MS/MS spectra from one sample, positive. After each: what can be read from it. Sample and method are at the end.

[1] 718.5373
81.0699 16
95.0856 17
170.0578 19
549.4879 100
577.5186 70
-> phosphatidylethanolamine; PE 34:1; C39H76NO8P; [M+H]+.
Annotated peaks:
577.5186 = C37H69O4+
549.4879 = C35H65O4+
170.0578 = C4H13NO4P+
95.0856 = C7H11+
81.0699 = C6H9+

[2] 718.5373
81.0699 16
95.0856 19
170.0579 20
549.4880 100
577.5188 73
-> phosphatidylethanolamine; PE 34:1; C39H76NO8P; [M+H]+.
Annotated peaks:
577.5188 = C37H69O4+
549.4880 = C35H65O4+
170.0579 = C4H13NO4P+
95.0856 = C7H11+
81.0699 = C6H9+

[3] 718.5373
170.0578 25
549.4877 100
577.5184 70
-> Ion C39H77NO8P+, likely [M+H]+ of C39H76NO8P; structure open. Estimated probability 0.97.
Annotated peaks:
577.5184 = C37H69O4+
549.4877 = C35H65O4+
170.0578 = C4H13NO4P+
Chance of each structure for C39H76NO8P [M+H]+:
CCCCCCCCC=CCCCCCCCC(=O)OC(COC(=O)CCCCCCCCCCCCC)COP(=O)(O)OCCN(C)C, p=0.15
CCCCCCC=CCCCCCCCCCC(=O)OCC(COP(=O)(O)OCCN(C)C)OC(=O)CCCCCCCCCCCCC, p=0.12
CCCCCCC=CCCCCCCCC(=O)OCC(COP(=O)(O)OCCN(C)C)OC(=O)CCCCCCCCCCCCCCC, p=0.06
none of these, p=0.67

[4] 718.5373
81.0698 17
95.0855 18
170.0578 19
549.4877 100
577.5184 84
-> Level 3: PE 34:1 | C39H76NO8P | [M+H]+.
Annotated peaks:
577.5184 = C37H69O4+
549.4877 = C35H65O4+
170.0578 = C4H13NO4P+
95.0855 = C7H11+
81.0698 = C6H9+

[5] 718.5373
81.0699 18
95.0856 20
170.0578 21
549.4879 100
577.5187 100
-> Fragments are those of a phosphatidylethanolamine. Mass fits PE 34:1, C39H76NO8P, as [M+H]+. Sum composition; the individual chains are not resolved.
Annotated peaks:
577.5187 = C37H69O4+
549.4879 = C35H65O4+
170.0578 = C4H13NO4P+
95.0856 = C7H11+
81.0699 = C6H9+
